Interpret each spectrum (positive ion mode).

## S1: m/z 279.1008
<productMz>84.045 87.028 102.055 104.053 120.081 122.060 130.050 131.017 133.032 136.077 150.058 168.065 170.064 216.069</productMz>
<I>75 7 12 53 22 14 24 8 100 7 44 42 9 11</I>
<annotation>"C4H6NO+" "" "C4H8NO2+" "C4H10NS+" "" "C7H8NO+" "C5H8NO3+" "C5H7O2S+" "C5H9O2S+" "" "C5H12NO2S+" "C8H10NO3+" "C8H12NOS+" "C9H14NO3S+"</annotation>
Result: Tentative: gamma-Glutamylmethionine (C10H18N2O5S, [M+H]+), CSCCC(N=C(O)CCC(N)C(=O)O)C(=O)O, or a close isomer. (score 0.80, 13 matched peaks). RT = 0.5 min

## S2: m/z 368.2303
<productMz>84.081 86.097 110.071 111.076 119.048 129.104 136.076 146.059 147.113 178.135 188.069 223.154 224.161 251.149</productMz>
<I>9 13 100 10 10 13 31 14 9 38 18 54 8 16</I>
<annotation>"C5H10N+" "C5H12N+" "C5H8N3+" "" "" "" "C8H10NO+" "C9H8NO+" "C6H15N2O2+" "C12H18O+•" "C9H8N4O+•" "" "C8H22N3O4+" "C12H19N4O2+"</annotation>
Result: Likely formula C17H29N5O4 ([M+H]+, ion C17H30N5O4+). Confidence 0.97. RT = 0.9 min.
Candidates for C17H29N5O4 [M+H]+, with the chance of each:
10% CCC(C)C(NC(=O)C(N)Cc1cnc[nH]1)C(=O)NC(C(=O)O)C(C)C
4% CC(C)CC(NC(=O)C(N)Cc1cnc[nH]1)C(=O)NC(C(=O)O)C(C)C
86% not listed

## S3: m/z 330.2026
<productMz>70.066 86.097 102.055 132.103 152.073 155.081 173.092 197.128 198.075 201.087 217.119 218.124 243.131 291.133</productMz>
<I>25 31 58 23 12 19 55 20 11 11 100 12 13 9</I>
<annotation>"C4H8N+" "C5H12N+" "C4H8NO2+" "" "" "C7H11N2O2+" "C7H13N2O3+" "C10H17N2O2+" "C9H12NO4+" "C8H13N2O4+" "C9H17N2O4+" "" "" ""</annotation>
Result: Likely formula C15H27N3O5 ([M+H]+, ion C15H28N3O5+). Confidence 0.95. RT = 1.2 min.
Candidates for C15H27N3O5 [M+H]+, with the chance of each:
8% Ile-Pro-Thr, CCC(C)C(N)C(=O)N1CCCC1C(=O)NC(C(=O)O)C(C)O
4% Leu-Thr-Pro, CC(C)CC(N)C(=O)NC(C(=O)N1CCCC1C(=O)O)C(C)O
88% not listed

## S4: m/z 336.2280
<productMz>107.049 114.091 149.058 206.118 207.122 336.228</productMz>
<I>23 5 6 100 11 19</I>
<annotation>"C7H7O+" "C6H12NO+" "" "C12H16NO2+" "" "precursor"</annotation>
Result: Likely formula C18H29N3O3 ([M+H]+, ion C18H30N3O3+). Class: Phenols. Confidence 0.99. RT = 1.6 min.
Candidates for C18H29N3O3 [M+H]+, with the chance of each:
22% CC(=O)NCCCCNCCCNC(=O)CCc1ccc(O)cc1 (in silico)
78% not listed

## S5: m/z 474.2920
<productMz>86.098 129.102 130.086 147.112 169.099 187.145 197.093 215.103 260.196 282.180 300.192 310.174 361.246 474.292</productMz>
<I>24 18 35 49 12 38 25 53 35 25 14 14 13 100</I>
<annotation>"" "C6H13N2O+" "C6H12NO2+" "C6H15N2O2+" "" "C9H19N2O2+" "" "C9H15N2O4+" "C12H26N3O3+" "" "C14H26N3O4+" "" "" "precursor"</annotation>
Result: Likely formula C21H39N5O7 ([M+H]+, ion C21H40N5O7+). Confidence 0.97. RT = 1.6 min.
Candidates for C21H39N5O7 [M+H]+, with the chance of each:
13% CC(=O)NC(C)C(=O)NC(C(=O)NC(CC(C)C)C(=O)NC(CCCCN)C(=O)O)C(C)O (in silico)
87% not listed

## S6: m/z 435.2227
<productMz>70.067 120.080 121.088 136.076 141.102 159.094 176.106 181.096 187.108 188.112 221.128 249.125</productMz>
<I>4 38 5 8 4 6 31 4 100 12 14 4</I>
<annotation>"" "" "" "C8H10NO+" "C7H13N2O+" "" "C11H14NO+" "" "C8H15N2O3+" "" "C12H17N2O2+" ""</annotation>
Result: Likely formula C21H30N4O6 ([M+H]+, ion C21H31N4O6+). Confidence 0.99. RT = 1.8 min.
Candidates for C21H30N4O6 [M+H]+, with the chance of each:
21% CC(NC(=O)C1CCCN1C(=O)C(NC(=O)C(N)Cc1ccccc1)C(C)O)C(=O)O (in silico)
79% not listed

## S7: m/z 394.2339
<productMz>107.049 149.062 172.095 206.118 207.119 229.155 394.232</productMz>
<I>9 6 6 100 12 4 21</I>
<annotation>"C7H7O+" "" "" "C12H16NO2+" "" "C11H21N2O3+" "precursor"</annotation>
Result: Likely formula C20H31N3O5 ([M+H]+, ion C20H32N3O5+). Confidence 0.96. RT = 2.0 min.
Candidates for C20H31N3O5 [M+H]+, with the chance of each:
23% O=C(O)CCC(=O)NCCCCNCCCNC(=O)CCc1ccc(O)cc1 (in silico)
77% not listed

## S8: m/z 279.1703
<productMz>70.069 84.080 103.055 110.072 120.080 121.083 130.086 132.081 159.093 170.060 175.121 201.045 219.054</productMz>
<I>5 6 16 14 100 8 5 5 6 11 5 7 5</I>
<annotation>"" "C5H10N+" "C8H7+" "" "" "" "C6H12NO2+" "C9H10N+" "" "" "" "" ""</annotation>
Result: [M+H]+ of C15H22N2O3: H-Ile-Phe, CCC(C)C(N)C(=O)NC(Cc1ccccc1)C(=O)O, or an isomer much like it. Class: Carboxylic acids and derivatives. Confidence 0.91. RT = 2.8 min.
Candidates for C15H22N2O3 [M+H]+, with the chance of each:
13% H-Phe-Leu-OH, CC(C)CC(NC(=O)C(N)Cc1ccccc1)C(=O)O
4% H-Ile-Phe, CCC(C)C(N)C(=O)NC(Cc1ccccc1)C(=O)O
4% Phenylalanylisoleucine, CCC(C)C(NC(=O)C(N)Cc1ccccc1)C(=O)O
79% not listed

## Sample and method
Sample origin: Mus musculus
MS platform: impact
Method: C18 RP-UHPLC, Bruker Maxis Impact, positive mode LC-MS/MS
Keywords: GNPS, Metabolomics, mus musculus
Accession: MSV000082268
